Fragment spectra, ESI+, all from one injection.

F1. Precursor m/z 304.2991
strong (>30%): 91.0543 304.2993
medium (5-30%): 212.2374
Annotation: Fragment formulas: 212.2374 C14H30N+, 91.0543 C7H7+. Ion formula C21H38N+; adduct and structure open. RT 568 s.

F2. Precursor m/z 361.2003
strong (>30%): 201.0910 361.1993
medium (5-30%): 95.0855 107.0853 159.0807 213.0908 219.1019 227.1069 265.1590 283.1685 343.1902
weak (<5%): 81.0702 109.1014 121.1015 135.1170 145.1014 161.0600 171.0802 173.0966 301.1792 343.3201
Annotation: Fragment formulas: 219.1019 C13H15O3+, 201.0910 C13H13O2+. Ion formula C21H29O5+; adduct and structure open. RT 568 s.

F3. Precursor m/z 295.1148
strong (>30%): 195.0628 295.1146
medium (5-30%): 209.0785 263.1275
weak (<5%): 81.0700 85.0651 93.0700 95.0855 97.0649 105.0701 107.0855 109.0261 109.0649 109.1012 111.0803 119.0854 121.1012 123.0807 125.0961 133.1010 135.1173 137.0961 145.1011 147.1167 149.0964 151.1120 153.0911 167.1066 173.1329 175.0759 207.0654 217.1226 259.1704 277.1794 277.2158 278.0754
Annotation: Fragments: 209.0785 C9H14NaO4+, 195.0628 C8H12NaO4+. Likely formula C13H20O6 ([M+Na]+, ion C13H20NaO6+). RT 568 s.

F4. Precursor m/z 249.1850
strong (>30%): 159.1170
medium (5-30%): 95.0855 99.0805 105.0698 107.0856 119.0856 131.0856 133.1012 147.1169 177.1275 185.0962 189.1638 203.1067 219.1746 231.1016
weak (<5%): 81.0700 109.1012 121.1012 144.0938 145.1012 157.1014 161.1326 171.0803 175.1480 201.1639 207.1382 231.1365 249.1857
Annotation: Peaks explained: 219.1746 C15H23O+, 189.1638 C14H21+, 159.1170 C12H15+, 133.1012 C10H13+, 119.0856 C9H11+, 95.0855 C7H11+. Ion formula C16H25O2+; adduct and structure open. RT 570 s.

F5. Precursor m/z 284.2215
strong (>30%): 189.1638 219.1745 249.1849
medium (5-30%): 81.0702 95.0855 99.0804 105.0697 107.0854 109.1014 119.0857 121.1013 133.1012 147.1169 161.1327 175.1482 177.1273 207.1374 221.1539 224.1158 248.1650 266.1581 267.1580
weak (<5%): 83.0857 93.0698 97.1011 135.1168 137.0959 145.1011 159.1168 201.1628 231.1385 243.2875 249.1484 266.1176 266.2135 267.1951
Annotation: Peaks explained: 249.1849 C16H25O2+, 219.1745 C15H23O+, 189.1638 C14H21+, 147.1169 C11H15+, 133.1012 C10H13+, 95.0855 C7H11+. Ion formula C16H30NO3+; adduct and structure open. RT 571 s.

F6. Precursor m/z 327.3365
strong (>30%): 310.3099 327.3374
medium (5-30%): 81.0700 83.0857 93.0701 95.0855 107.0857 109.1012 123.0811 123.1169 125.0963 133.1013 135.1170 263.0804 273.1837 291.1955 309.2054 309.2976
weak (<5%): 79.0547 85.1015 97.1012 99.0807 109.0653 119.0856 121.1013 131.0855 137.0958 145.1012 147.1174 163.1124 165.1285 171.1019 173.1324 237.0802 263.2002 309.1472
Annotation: Likely formula C20H42N2O ([M+H]+, ion C20H43N2O+). RT 571 s.

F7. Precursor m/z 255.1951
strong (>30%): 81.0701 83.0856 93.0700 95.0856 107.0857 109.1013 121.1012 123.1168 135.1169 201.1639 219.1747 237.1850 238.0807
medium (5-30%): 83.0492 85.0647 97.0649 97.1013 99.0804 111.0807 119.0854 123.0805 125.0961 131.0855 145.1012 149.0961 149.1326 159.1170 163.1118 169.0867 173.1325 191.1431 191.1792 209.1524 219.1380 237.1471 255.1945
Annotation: Main product ions: 237.1850 C15H25O2+, 135.1169 C10H15+, 121.1012 C9H13+, 109.1013 C8H13+, 95.0856 C7H11+, 81.0701 C6H9+. Ion formula C15H27O3+; adduct and structure open. RT 572 s.

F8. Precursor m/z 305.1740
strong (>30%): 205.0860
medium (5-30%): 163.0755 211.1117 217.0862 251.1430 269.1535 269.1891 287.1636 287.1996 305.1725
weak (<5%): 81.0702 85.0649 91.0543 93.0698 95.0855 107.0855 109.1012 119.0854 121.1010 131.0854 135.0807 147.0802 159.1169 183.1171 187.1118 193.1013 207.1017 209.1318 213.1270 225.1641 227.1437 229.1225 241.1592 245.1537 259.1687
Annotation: Ion formula C18H25O4+; adduct and structure open. RT 573 s.

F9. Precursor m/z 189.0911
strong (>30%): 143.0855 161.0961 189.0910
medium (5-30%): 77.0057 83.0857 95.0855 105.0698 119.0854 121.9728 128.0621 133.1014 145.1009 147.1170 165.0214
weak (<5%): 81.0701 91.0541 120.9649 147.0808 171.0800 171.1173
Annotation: Peaks explained: 161.0961 C11H13O+, 143.0855 C11H11+, 133.1014 C10H13+, 105.0698 C8H9+. Ion formula C12H13O2+; adduct and structure open. RT 573 s.

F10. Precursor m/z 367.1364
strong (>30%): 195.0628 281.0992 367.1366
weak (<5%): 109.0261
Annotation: Peaks explained: 281.0992 C12H18NaO6+, 195.0628 C8H12NaO4+. Ion formula C16H24NaO8+; adduct and structure open. RT 574 s.

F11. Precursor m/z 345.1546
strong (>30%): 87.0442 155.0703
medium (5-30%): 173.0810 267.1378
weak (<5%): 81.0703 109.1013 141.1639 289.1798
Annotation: Ion formula C16H25O8+; adduct and structure open. RT 576 s.

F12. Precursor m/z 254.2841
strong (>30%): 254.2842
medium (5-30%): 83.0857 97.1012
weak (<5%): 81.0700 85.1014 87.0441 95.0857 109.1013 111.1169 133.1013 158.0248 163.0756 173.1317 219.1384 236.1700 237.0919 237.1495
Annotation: Assigned ions: 111.1169 C8H15+, 97.1012 C7H13+, 83.0857 C6H11+. Ion formula C17H36N+; adduct and structure open. RT 576 s.

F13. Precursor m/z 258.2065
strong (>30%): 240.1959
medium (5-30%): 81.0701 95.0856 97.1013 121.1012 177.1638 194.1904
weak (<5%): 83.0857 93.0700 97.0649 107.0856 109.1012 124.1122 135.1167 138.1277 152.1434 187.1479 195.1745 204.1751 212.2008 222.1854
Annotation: Assigned ions: 240.1959 C14H26NO2+, 194.1904 C13H24N+, 177.1638 C13H21+, 121.1012 C9H13+, 95.0856 C7H11+, 81.0701 C6H9+. Likely formula C14H27NO3 ([M+H]+, ion C14H28NO3+). RT 577 s.
Chance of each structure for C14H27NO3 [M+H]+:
- 14-amino-14-oxotetradecanoic acid, NC(=O)CCCCCCCCCCCCC(=O)O (in silico), p=12%
- 14-amino-7-oxotetradecanoic acid, NCCCCCCCC(=O)CCCCCC(=O)O, p=6%
- other, p=82%

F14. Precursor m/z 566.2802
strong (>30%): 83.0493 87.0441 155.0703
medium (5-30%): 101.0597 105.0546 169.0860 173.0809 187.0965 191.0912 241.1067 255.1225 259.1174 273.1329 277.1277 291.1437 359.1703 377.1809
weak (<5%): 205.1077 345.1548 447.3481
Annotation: Main product ions: 155.0703 C8H11O3+, 83.0493 C5H7O+. Likely formula C25H40O13 ([M+NH4]+, ion C25H44NO13+). RT 578 s.

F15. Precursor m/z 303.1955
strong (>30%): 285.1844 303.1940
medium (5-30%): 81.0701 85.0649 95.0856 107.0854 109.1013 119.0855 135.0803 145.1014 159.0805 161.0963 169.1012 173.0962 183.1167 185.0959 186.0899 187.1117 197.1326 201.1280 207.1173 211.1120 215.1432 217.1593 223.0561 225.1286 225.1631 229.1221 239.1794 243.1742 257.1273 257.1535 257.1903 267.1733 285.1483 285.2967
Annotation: Main product ions: 285.1844 C19H25O2+, 267.1733 C19H23O+, 243.1742 C17H23O+. Ion formula C19H27O3+; adduct and structure open. RT 578 s.

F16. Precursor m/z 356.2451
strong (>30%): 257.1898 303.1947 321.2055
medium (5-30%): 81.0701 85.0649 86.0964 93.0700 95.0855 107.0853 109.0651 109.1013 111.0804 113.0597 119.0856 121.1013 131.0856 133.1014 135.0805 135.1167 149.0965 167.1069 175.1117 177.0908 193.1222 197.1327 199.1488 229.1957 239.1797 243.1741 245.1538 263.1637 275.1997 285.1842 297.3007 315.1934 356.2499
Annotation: Assigned ions: 321.2055 C19H29O4+, 303.1947 C19H27O3+. Likely formula C19H30O5 ([M+NH4]+, ion C19H34NO5+). RT 579 s.

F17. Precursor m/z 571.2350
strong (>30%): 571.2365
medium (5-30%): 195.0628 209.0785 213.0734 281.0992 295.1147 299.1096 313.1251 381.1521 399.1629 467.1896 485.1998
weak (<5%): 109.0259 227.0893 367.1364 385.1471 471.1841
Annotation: Fragments: 381.1521 C17H26NaO8+, 295.1147 C13H20NaO6+. Likely formula C25H40O13 ([M+Na]+, ion C25H40NaO13+). Class: Carboxylic acids and derivatives. RT 579 s.
Chance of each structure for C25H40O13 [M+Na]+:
- COC(=O)CC(C)OC(=O)CC(C)OC(=O)CC(C)OC(=O)CC(C)OC(=O)CC(C)OC(=O)CC(C)O (in silico), p=8%
- CCC(O)C(=O)OC(CC)C(=O)OC(CC)C(=O)OC(CC)C(=O)OC(CC)C(=O)OC(CC)C(=O)OC, p=5%
- other, p=87%

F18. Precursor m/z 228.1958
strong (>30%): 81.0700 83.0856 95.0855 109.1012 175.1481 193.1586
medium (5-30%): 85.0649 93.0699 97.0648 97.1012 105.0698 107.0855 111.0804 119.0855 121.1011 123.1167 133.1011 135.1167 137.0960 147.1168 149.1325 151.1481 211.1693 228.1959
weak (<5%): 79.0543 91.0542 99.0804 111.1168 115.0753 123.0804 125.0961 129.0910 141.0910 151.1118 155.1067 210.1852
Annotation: Main product ions: 193.1586 C13H21O+, 175.1481 C13H19+, 109.1012 C8H13+, 95.0855 C7H11+, 83.0856 C6H11+, 81.0700 C6H9+. Ion formula C13H26NO2+; adduct and structure open. RT 579 s.
